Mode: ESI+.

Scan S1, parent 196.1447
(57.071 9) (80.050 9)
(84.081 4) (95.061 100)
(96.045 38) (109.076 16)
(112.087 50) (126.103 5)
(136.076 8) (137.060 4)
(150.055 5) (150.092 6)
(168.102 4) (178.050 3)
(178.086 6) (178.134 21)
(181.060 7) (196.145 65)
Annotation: Composition C10H18N3O+; not identified further. Likely class: Fatty Acyls. Estimated probability 1.00. Retention 0.6 min.
Annotated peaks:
- 196.145 C10H18N3O+ (precursor)
- 178.134 C10H16N3+ loss of H2O
- 150.092 C9H12NO+ loss of CH6N2
- 136.076 C8H10NO+ loss of C2H8N2
- 126.103 C6H12N3+ loss of C4H6O
- 112.087 C5H10N3+ loss of C5H8O
- 109.076 C6H9N2+ loss of C4H9NO
- 96.045 C5H6NO+
- 95.061 C5H7N2+
- 80.050 C5H6N+
- 57.071 C4H9+

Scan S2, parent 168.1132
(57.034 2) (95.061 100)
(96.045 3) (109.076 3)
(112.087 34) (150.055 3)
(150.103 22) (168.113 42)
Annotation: C8H13N3O, [M+H]+, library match (level 2). SMILES C(CNC(=O)CC)c1c[nH]cn1. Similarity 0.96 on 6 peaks. Retention 0.3 min.
Annotated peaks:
- 168.113 C8H14N3O+ (precursor)
- 150.103 C8H12N3+ loss of H2O
- 112.087 C5H10N3+ loss of C3H4O
- 109.076 C6H9N2+ loss of C2H5NO
- 96.045 C5H6NO+ loss of C3H8N2
- 95.061 C5H7N2+ loss of C3H7NO
- 57.034 C3H5O+

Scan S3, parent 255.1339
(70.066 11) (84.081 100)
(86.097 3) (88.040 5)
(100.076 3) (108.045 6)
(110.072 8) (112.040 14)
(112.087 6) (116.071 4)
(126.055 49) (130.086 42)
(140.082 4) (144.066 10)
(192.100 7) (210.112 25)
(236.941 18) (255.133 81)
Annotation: Likely formula C12H18N2O4 ([M+H]+, ion C12H19N2O4+). Likely class: Carboxylic acids and derivatives. Estimated probability 0.95. Retention 0.3 min.
Annotated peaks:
- 255.133 C12H19N2O4+ (precursor)
- 210.112 C11H16NO3+ loss of CH3NO
- 144.066 C6H10NO3+
- 130.086 C6H12NO2+
- 126.055 C6H8NO2+
- 116.071 C5H10NO2+
- 112.040 C5H6NO2+
- 108.045 C6H6NO+
- 88.040 C3H6NO2+
- 84.081 C5H10N+
- 70.066 C4H8N+
Chance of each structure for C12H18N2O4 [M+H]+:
- Pyridosine, Cc1cc(=O)c(O)cn1CCCCC(N)C(=O)O (0.30)
- Cc1c(O)c(=O)ccn1CCCCC(N)C(=O)O (0.07)
- NC(CCCC[n+]1cc([O-])cc(CO)c1)C(=O)O (0.06)
- Furosine, NC(CCCCNCC(=O)c1ccco1)C(=O)O (0.03)
- Cc1cc(O)cc(=O)n1CCCCC(N)C(=O)O (in silico) (0.03)
- not listed (0.51)

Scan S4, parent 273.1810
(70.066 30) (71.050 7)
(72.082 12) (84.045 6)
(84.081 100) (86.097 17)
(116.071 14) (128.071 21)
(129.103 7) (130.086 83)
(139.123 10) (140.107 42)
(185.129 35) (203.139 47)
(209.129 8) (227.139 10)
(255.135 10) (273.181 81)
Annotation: Likely formula C13H24N2O4 ([M+H]+, ion C13H25N2O4+). Likely class: Carboxylic acids and derivatives. Estimated probability 0.96. Retention 0.5 min.
Annotated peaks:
- 273.181 C13H25N2O4+ (precursor)
- 227.139 C11H19N2O3+ loss of C2H6O
- 209.129 C11H17N2O2+ loss of C2H8O2
- 203.139 C9H19N2O3+ loss of C4H6O
- 185.129 C9H17N2O2+ loss of C4H8O2
- 140.107 C8H14NO+
- 139.123 C8H15N2+
- 130.086 C6H12NO2+
- 129.103 C6H13N2O+
- 128.071 C6H10NO2+
- 116.071 C5H10NO2+
- 86.097 C5H12N+
- 84.081 C5H10N+
- 84.045 C4H6NO+
- 72.082 C4H10N+
- 71.050 C4H7O+
- 70.066 C4H8N+
Chance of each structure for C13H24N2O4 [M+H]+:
- CCCC(=O)NC(CCCCNC(=O)CC)C(=O)O (in silico) (0.10)
- CCCC(=O)NCCCCC(NC(=O)CC)C(=O)O (in silico) (0.05)
- not listed (0.85)

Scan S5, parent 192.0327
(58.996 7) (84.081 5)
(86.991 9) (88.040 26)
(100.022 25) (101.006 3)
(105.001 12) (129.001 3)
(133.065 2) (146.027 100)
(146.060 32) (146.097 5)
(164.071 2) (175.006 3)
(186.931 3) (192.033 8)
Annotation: Likely formula C6H9NO4S ([M+H]+, ion C6H10NO4S+). Likely class: Carboxylic acids and derivatives. Estimated probability 0.97. Retention 0.6 min.
Annotated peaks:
- 192.033 C6H10NO4S+ (precursor)
- 146.027 C5H8NO2S+ loss of CH2O2
- 105.001 C3H5O2S+ loss of C3H5NO2
- 100.022 C4H6NS+ loss of C2H4O4
- 88.040 C3H6NO2+
- 86.991 C3H3OS+
- 84.081 C5H10N+
- 58.996 C2H3S+
Chance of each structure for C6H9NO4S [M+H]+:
- 2-methyl-1,3-thiazolidine-2,4-dicarboxylic acid, CC1(C(=O)O)NC(C(=O)O)CS1 (0.50)
- 2-(carboxymethyl)-1,3-thiazolidine-4-carboxylic acid, O=C(O)CC1NC(C(=O)O)CS1 (0.08)
- 2-methyl-1,3-thiazolidine-2,5-dicarboxylic acid, CC1(C(=O)O)NCC(C(=O)O)S1 (0.05)
- thiomorpholine-3,5-dicarboxylic acid, O=C(O)C1CSCC(C(=O)O)N1 (0.04)
- not listed (0.33)

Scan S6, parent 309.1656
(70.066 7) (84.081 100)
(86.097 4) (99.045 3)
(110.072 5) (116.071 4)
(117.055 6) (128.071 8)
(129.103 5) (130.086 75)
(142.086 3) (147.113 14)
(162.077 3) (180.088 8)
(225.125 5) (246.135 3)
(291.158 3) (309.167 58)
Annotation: Likely formula C12H24N2O7 ([M+H]+, ion C12H25N2O7+). Likely class: Carboxylic acids and derivatives. Estimated probability 0.97. Retention 0.3 min.
Annotated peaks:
- 309.167 C12H25N2O7+ (precursor)
- 180.088 C6H14NO5+
- 147.113 C6H15N2O2+
- 130.086 C6H12NO2+
- 129.103 C6H13N2O+
- 128.071 C6H10NO2+
- 117.055 C5H9O3+
- 116.071 C5H10NO2+
- 86.097 C5H12N+
- 84.081 C5H10N+
- 70.066 C4H8N+

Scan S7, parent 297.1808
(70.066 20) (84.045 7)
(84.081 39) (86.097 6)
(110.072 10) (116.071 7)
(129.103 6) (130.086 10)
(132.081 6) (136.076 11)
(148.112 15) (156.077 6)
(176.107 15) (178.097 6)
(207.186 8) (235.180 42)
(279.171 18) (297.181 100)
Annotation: Composition C15H25N2O4+; not identified further. Estimated probability 0.95. Retention 0.4 min.
Annotated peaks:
- 297.181 C15H25N2O4+ (precursor)
- 279.171 C15H23N2O3+ loss of H2O
- 235.180 C14H23N2O+ loss of CH2O3
- 207.186 C13H23N2+ loss of C2H2O4
- 176.107 C11H14NO+
- 148.112 C10H14N+
- 136.076 C8H10NO+
- 132.081 C9H10N+
- 130.086 C6H12NO2+
- 129.103 C6H13N2O+
- 116.071 C5H10NO2+
- 86.097 C5H12N+
- 84.081 C5H10N+
- 84.045 C4H6NO+
- 70.066 C4H8N+

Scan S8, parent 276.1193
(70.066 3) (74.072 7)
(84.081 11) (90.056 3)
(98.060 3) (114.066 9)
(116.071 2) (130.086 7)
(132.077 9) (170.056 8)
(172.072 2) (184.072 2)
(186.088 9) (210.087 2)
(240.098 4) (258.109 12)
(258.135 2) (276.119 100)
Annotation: Composition C10H18N3O6+; not identified further. Estimated probability 0.97. Retention 0.3 min.
Annotated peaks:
- 276.119 C10H18N3O6+ (precursor)
- 258.109 C10H16N3O5+ loss of H2O
- 240.098 C10H14N3O4+ loss of 2 H2O
- 210.087 C9H12N3O3+ loss of CH6O3
- 186.088 C7H12N3O3+ loss of C3H6O3
- 184.072 C7H10N3O3+ loss of C3H8O3
- 172.072 C6H10N3O3+
- 170.056 C6H8N3O3+
- 132.077 C4H10N3O2+
- 130.086 C6H12NO2+
- 114.066 C4H8N3O+
- 98.060 C5H8NO+
- 90.056 C3H8NO2+
- 84.081 C5H10N+
- 70.066 C4H8N+

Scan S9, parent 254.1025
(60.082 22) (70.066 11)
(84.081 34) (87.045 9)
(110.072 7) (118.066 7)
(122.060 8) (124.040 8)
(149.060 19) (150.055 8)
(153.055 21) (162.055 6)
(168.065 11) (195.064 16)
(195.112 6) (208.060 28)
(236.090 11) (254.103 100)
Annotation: Composition C12H16NO5+; not identified further. Estimated probability 0.99. Retention 0.4 min.
Annotated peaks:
- 254.103 C12H16NO5+ (precursor)
- 208.060 C10H10NO4+ loss of C2H6O
- 168.065 C8H10NO3+ loss of C4H6O2
- 162.055 C9H8NO2+ loss of C3H8O3
- 153.055 C8H9O3+
- 150.055 C8H8NO2+
- 149.060 C9H9O2+
- 124.040 C6H6NO2+
- 122.060 C7H8NO+
- 118.066 C8H8N+
- 87.045 C4H7O2+
- 84.081 C5H10N+
- 70.066 C4H8N+
- 60.082 C3H10N+

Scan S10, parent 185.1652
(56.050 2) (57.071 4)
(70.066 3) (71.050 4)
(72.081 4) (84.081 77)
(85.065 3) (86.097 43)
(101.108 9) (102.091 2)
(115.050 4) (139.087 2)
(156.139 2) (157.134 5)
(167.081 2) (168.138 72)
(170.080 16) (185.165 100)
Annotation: Level 3: related to the [M+H]+ ion of C5:0 Cadaverine, CCCCC(=O)NCCCCCN, with -H2 (-2.0157 Da). So [M+H]+ of C10H20N2O. The formula is firmer than the structure. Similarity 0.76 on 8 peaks. Retention 0.6 min.
Annotated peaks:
- 185.165 C10H21N2O+ (precursor)
- 168.138 C10H18NO+ loss of NH3
- 102.091 C5H12NO+ loss of C5H9N
- 101.108 C5H13N2+ loss of C5H8O
- 86.097 C5H12N+ loss of C5H9NO
- 85.065 C5H9O+
- 84.081 C5H10N+
- 57.071 C4H9+

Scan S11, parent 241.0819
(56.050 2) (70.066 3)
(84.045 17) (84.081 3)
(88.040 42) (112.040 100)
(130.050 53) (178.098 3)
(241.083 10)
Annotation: Likely formula C10H12N2O5 ([M+H]+, ion C10H13N2O5+). Likely class: Carboxylic acids and derivatives. Estimated probability 0.83. Retention 0.3 min.
Annotated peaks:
- 241.083 C10H13N2O5+ (precursor)
- 130.050 C5H8NO3+
- 112.040 C5H6NO2+
- 88.040 C3H6NO2+
- 84.045 C4H6NO+
Chance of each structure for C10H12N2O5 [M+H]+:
- 2-acetamido-3-(3-hydroxy-4-oxo-1-pyridinyl)propanoic acid, CC(=O)NC(Cn1ccc(=O)c(O)c1)C(=O)O (in silico) (0.20)
- not listed (0.80)

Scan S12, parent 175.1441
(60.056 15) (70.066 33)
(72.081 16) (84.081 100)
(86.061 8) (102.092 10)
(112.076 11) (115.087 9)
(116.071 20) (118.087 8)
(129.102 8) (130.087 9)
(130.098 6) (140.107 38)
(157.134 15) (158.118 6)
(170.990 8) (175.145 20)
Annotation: Composition C8H19N2O2+; not identified further. Likely class: Carboxylic acids and derivatives. Estimated probability 1.00. Retention 0.4 min.
Annotated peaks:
- 175.145 C8H19N2O2+ (precursor)
- 158.118 C8H16NO2+ loss of NH3
- 157.134 C8H17N2O+ loss of H2O
- 140.107 C8H14NO+ loss of H2O + NH3
- 130.087 C6H12NO2+ loss of C2H7N
- 129.102 C6H13N2O+ loss of C2H6O
- 118.087 C5H12NO2+ loss of C3H7N
- 116.071 C5H10NO2+ loss of C3H9N
- 115.087 C5H11N2O+ loss of C3H8O
- 112.076 C6H10NO+ loss of C2H9NO
- 102.092 C5H12NO+ loss of C3H7NO
- 86.061 C4H8NO+ loss of C4H11NO
- 84.081 C5H10N+ loss of C3H9NO2
- 72.081 C4H10N+
- 70.066 C4H8N+

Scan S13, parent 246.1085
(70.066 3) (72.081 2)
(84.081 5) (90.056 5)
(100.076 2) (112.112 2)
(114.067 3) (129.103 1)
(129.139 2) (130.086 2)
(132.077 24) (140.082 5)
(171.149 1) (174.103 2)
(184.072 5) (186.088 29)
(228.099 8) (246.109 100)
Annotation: Composition C9H16N3O5+; not identified further. Estimated probability 0.97. Retention 0.3 min.
Annotated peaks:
- 246.109 C9H16N3O5+ (precursor)
- 228.099 C9H14N3O4+ loss of H2O
- 186.088 C7H12N3O3+ loss of C2H4O2
- 184.072 C7H10N3O3+ loss of C2H6O2
- 140.082 C6H10N3O+
- 132.077 C4H10N3O2+
- 130.086 C6H12NO2+
- 129.103 C6H13N2O+
- 114.067 C4H8N3O+
- 112.112 C7H14N+
- 100.076 C5H10NO+
- 90.056 C3H8NO2+
- 84.081 C5H10N+
- 72.081 C4H10N+
- 70.066 C4H8N+

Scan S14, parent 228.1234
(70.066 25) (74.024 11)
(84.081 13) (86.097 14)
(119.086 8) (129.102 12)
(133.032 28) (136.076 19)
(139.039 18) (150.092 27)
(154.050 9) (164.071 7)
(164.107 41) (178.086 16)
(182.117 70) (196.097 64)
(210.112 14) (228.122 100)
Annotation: Likely formula C11H17NO4 ([M+H]+, ion C11H18NO4+). Estimated probability 0.90. Retention 0.6 min.
Annotated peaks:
- 228.122 C11H18NO4+ (precursor)
- 196.097 C10H14NO3+ loss of CH4O
- 182.117 C10H16NO2+ loss of CH2O2
- 178.086 C10H12NO2+ loss of CH6O2
- 164.107 C10H14NO+ loss of CH2O2 + H2O
- 164.071 C9H10NO2+ loss of C2H8O2
- 154.050 C7H8NO3+ loss of C4H10O
- 150.092 C9H12NO+ loss of C2H6O3
- 139.039 C7H7O3+ loss of C4H11NO
- 136.076 C8H10NO+ loss of C3H8O3
- 119.086 C9H11+
- 86.097 C5H12N+
- 84.081 C5H10N+
- 74.024 C2H4NO2+
- 70.066 C4H8N+

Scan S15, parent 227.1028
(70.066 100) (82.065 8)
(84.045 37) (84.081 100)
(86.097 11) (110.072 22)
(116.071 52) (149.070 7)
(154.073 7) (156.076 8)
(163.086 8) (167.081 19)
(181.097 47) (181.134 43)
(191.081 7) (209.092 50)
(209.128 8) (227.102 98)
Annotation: Composition C10H15N2O4+; not identified further. Likely class: Carboxylic acids and derivatives. Estimated probability 1.00. Retention 0.5 min.
Annotated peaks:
- 227.102 C10H15N2O4+ (precursor)
- 209.092 C10H13N2O3+ loss of H2O
- 191.081 C10H11N2O2+ loss of 2 H2O
- 181.097 C9H13N2O2+ loss of CH2O2
- 167.081 C8H11N2O2+ loss of C2H4O2
- 149.070 C8H9N2O+ loss of C2H6O3
- 116.071 C5H10NO2+
- 86.097 C5H12N+
- 84.081 C5H10N+
- 84.045 C4H6NO+
- 82.065 C5H8N+
- 70.066 C4H8N+

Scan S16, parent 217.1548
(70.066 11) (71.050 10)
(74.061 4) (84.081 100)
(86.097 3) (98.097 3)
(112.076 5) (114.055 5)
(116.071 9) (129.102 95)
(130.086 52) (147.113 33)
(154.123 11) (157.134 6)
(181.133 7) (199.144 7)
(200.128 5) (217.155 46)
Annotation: Putatively Lys-C4:0 (C10H20N2O3, [M+H]+): C(CCN)CC(NC(=O)CCC)C(=O)O Ambiguous: C4:0 N-Acyl Lysine (CCCC(=O)NCCCCC(N)C(=O)O) fits too. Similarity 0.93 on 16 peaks. Retention 0.4 min.
Annotated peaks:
- 217.155 C10H21N2O3+ (precursor)
- 200.128 C10H18NO3+ loss of NH3
- 199.144 C10H19N2O2+ loss of H2O
- 181.133 C10H17N2O+ loss of 2 H2O
- 154.123 C9H16NO+ loss of CH5NO2
- 147.113 C6H15N2O2+ loss of C4H6O
- 130.086 C6H12NO2+ loss of C4H9NO
- 129.102 C6H13N2O+ loss of C4H8O2
- 116.071 C5H10NO2+
- 112.076 C6H10NO+
- 86.097 C5H12N+
- 84.081 C5H10N+
- 74.061 C3H8NO+
- 71.050 C4H7O+
- 70.066 C4H8N+

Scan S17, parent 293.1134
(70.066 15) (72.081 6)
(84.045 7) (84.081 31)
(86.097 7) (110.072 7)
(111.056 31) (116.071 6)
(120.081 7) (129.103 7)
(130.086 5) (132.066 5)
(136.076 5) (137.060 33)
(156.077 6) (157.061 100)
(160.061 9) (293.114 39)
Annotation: Composition C14H17N2O5+; not identified further. Estimated probability 0.98. Retention 0.5 min.
Annotated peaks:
- 293.114 C14H17N2O5+ (precursor)
- 160.061 C6H10NO4+
- 157.061 C6H9N2O3+
- 137.060 C8H9O2+
- 136.076 C8H10NO+
- 132.066 C5H10NO3+
- 130.086 C6H12NO2+
- 129.103 C6H13N2O+
- 120.081 C8H10N+
- 116.071 C5H10NO2+
- 111.056 C5H7N2O+
- 86.097 C5H12N+
- 84.081 C5H10N+
- 84.045 C4H6NO+
- 72.081 C4H10N+
- 70.066 C4H8N+

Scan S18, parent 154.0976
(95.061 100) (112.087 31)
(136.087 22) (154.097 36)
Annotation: Composition C7H12N3O+; not identified further. Estimated probability 1.00. Retention 0.3 min.
Annotated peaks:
- 154.097 C7H12N3O+ (precursor)
- 136.087 C7H10N3+ loss of H2O
- 112.087 C5H10N3+ loss of C2H2O
- 95.061 C5H7N2+ loss of C2H5NO

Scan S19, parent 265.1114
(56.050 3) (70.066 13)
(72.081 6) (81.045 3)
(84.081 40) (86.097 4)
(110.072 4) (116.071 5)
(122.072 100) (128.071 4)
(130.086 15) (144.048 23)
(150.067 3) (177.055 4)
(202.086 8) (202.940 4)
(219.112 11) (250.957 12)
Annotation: Composition C12H17N4OS+; not identified further. Likely class: Diazines. Estimated probability 1.00. Retention 0.3 min.
Annotated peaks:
- 144.048 C6H10NOS+
- 122.072 C6H8N3+
- 110.072 C5H8N3+
- 84.081 C5H10N+
- 72.081 C4H10N+
- 70.066 C4H8N+

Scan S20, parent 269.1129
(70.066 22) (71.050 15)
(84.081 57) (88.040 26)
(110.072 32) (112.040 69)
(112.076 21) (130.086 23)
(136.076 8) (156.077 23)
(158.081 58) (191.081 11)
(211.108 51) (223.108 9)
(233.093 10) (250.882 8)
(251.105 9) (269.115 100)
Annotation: Best ion formula, uncertain: C12H17N2O5+. Likely class: Carboxylic acids and derivatives. Estimated probability 0.88. Retention 0.4 min.
Annotated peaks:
- 269.115 C12H17N2O5+ (precursor)
- 233.093 C12H13N2O3+ loss of 2 H2O
- 223.108 C11H15N2O3+ loss of CH2O2
- 211.108 C10H15N2O3+ loss of C2H2O2
- 191.081 C10H11N2O2+ loss of C2H6O3
- 158.081 C7H12NO3+
- 136.076 C8H10NO+
- 130.086 C6H12NO2+
- 112.076 C6H10NO+
- 112.040 C5H6NO2+
- 88.040 C3H6NO2+
- 84.081 C5H10N+
- 71.050 C4H7O+
- 70.066 C4H8N+

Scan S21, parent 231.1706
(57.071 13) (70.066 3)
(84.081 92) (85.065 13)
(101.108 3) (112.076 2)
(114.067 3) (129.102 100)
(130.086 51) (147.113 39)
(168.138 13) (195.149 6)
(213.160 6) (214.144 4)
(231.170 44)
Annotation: Likely formula C11H22N2O3 ([M+H]+, ion C11H23N2O3+). Likely class: Carboxylic acids and derivatives. Estimated probability 0.99. Retention 0.6 min.
Annotated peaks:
- 231.170 C11H23N2O3+ (precursor)
- 214.144 C11H20NO3+ loss of NH3
- 213.160 C11H21N2O2+ loss of H2O
- 195.149 C11H19N2O+ loss of 2 H2O
- 168.138 C10H18NO+ loss of CH5NO2
- 147.113 C6H15N2O2+ loss of C5H8O
- 130.086 C6H12NO2+
- 129.102 C6H13N2O+
- 85.065 C5H9O+
- 84.081 C5H10N+
- 57.071 C4H9+
Chance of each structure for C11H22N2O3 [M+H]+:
- 6-amino-2-(3-methylbutanoylamino)hexanoic acid, CC(C)CC(=O)NC(CCCCN)C(=O)O (0.12)
- Lys-C5:0, CCCCC(=O)NC(CCCCN)C(=O)O (in silico) (0.12)
- 2-amino-6-(pentanoylamino)hexanoic acid, CCCCC(=O)NCCCCC(N)C(=O)O (in silico) (0.03)
- not listed (0.73)

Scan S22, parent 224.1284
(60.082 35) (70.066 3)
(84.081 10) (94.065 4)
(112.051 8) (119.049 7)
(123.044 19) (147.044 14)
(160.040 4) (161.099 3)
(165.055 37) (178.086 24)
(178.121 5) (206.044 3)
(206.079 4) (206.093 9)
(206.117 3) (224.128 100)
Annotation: Composition C12H18NO3+; not identified further. Estimated probability 1.00. Retention 0.4 min.
Annotated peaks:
- 224.128 C12H18NO3+ (precursor)
- 206.117 C12H16NO2+ loss of H2O
- 178.086 C10H12NO2+ loss of C2H6O
- 165.055 C9H9O3+ loss of C3H9N
- 147.044 C9H7O2+ loss of C3H11NO
- 123.044 C7H7O2+
- 119.049 C8H7O+
- 94.065 C6H8N+
- 84.081 C5H10N+
- 70.066 C4H8N+
- 60.082 C3H10N+

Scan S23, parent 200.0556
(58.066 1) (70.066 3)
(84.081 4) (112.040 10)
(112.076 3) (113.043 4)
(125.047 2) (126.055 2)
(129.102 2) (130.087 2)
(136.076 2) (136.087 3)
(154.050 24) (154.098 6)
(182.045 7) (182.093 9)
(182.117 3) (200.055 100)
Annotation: Composition C8H10NO5+; not identified further. Estimated probability 0.99. Retention 0.4 min.
Annotated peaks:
- 200.055 C8H10NO5+ (precursor)
- 182.045 C8H8NO4+ loss of H2O
- 154.050 C7H8NO3+ loss of CH2O2
- 126.055 C6H8NO2+ loss of C2H2O3
- 125.047 C6H7NO2+•
- 112.076 C6H10NO+ loss of C2O4
- 112.040 C5H6NO2+ loss of C3H4O3
- 84.081 C5H10N+
- 70.066 C4H8N+

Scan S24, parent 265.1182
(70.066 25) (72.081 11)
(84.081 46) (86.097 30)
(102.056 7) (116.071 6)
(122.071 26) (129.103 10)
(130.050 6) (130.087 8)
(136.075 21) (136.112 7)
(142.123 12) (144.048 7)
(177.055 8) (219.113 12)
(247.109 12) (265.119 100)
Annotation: Composition C13H17N2O4+; not identified further. Likely class: Carboxylic acids and derivatives. Estimated probability 0.99. Retention 0.5 min.
Annotated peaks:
- 265.119 C13H17N2O4+ (precursor)
- 247.109 C13H15N2O3+ loss of H2O
- 219.113 C12H15N2O2+ loss of CH2O2
- 177.055 C10H9O3+ loss of C3H8N2O
- 136.112 C9H14N+
- 136.075 C8H10NO+
- 130.087 C6H12NO2+
- 130.050 C5H8NO3+
- 129.103 C6H13N2O+
- 116.071 C5H10NO2+
- 102.056 C4H8NO2+
- 86.097 C5H12N+
- 84.081 C5H10N+
- 72.081 C4H10N+
- 70.066 C4H8N+

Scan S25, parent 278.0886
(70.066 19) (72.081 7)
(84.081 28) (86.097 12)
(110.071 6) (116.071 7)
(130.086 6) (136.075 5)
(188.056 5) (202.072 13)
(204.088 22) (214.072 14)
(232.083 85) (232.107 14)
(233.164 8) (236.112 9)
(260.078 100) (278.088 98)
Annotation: Formula only (level 4): C11H11N5O4, [M+H]+. Retention 0.5 min.
Annotated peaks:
- 278.088 C11H12N5O4+ (precursor)
- 260.078 C11H10N5O3+ loss of H2O
- 232.083 C10H10N5O2+ loss of CH2O2
- 214.072 C10H8N5O+ loss of CH2O2 + H2O
- 204.088 C9H10N5O+ loss of C2H2O3
- 202.072 C9H8N5O+ loss of C2H4O3
- 136.075 C8H10NO+
- 110.071 C5H8N3+
- 70.066 C4H8N+

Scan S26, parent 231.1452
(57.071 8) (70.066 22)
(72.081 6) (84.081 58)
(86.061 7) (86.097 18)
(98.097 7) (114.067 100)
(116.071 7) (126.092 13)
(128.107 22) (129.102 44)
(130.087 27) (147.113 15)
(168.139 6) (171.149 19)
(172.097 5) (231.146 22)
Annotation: Likely formula C9H18N4O3 ([M+H]+, ion C9H19N4O3+). Likely class: Carboxylic acids and derivatives. Estimated probability 0.93. Retention 0.5 min.
Annotated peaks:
- 231.146 C9H19N4O3+ (precursor)
- 172.097 C8H14NO3+ loss of CH5N3
- 147.113 C6H15N2O2+ loss of C3H4N2O
- 130.087 C6H12NO2+
- 129.102 C6H13N2O+
- 128.107 C7H14NO+
- 126.092 C7H12NO+
- 114.067 C4H8N3O+
- 98.097 C6H12N+
- 86.097 C5H12N+
- 86.061 C4H8NO+
- 84.081 C5H10N+
- 72.081 C4H10N+
- 70.066 C4H8N+
- 57.071 C4H9+
Chance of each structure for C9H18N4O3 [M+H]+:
- CC(C)C(NC(=O)CN(C)C(=N)N)C(=O)O (0.19)
- CC(NC(=N)N)C(=O)NC(C(=O)O)C(C)C (in silico) (0.05)
- not listed (0.76)

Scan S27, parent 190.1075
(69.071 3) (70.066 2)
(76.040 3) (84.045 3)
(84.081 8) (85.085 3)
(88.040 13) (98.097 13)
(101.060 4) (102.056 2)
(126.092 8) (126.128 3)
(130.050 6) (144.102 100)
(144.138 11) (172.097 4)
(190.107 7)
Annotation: Composition C8H16NO4+; not identified further. Estimated probability 1.00. Retention 0.4 min.
Annotated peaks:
- 190.107 C8H16NO4+ (precursor)
- 144.102 C7H14NO2+ loss of CH2O2
- 130.050 C5H8NO3+ loss of C3H8O
- 126.092 C7H12NO+ loss of CH2O2 + H2O
- 98.097 C6H12N+ loss of C2H4O4
- 88.040 C3H6NO2+
- 84.081 C5H10N+

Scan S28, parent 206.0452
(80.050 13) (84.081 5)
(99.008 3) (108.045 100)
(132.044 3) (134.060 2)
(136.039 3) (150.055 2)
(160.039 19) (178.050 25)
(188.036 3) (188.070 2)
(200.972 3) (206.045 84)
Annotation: Composition C10H8NO4+; not identified further. Estimated probability 0.99. Retention 0.6 min.
Annotated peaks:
- 206.045 C10H8NO4+ (precursor)
- 178.050 C9H8NO3+ loss of CO
- 160.039 C9H6NO2+ loss of CH2O2
- 108.045 C6H6NO+ loss of C4H2O3

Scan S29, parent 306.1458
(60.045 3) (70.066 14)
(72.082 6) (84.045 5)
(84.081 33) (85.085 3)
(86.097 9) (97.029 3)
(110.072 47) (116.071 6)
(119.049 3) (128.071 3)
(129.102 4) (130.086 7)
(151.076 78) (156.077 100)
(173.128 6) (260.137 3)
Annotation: Likely formula C15H19N3O4 ([M+H]+, ion C15H20N3O4+). Likely class: Carboxylic acids and derivatives. Estimated probability 0.94. Retention 0.5 min.
Annotated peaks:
- 156.077 C6H10N3O2+
- 151.076 C9H11O2+
- 130.086 C6H12NO2+
- 116.071 C5H10NO2+
- 110.072 C5H8N3+
- 86.097 C5H12N+
- 84.081 C5H10N+
- 84.045 C4H6NO+
- 72.082 C4H10N+
- 70.066 C4H8N+
Chance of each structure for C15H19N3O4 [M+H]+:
- COc1cc(C(C)NC(Cc2cnc[nH]2)C(=O)O)ccc1O (in silico) (0.16)
- not listed (0.84)

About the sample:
Organism or sample type: Homo sapiens
Instrument: Q Exactive
Time: visit T3
Method: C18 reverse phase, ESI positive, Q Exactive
Material: feces
Clinical group: rheumatoid arthritis
Extract: methanol-water (1:1)
Treatment: anti-inflammatory diet
Title: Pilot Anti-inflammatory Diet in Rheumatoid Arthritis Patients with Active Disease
Keywords: rheumatoid arthritis, diet
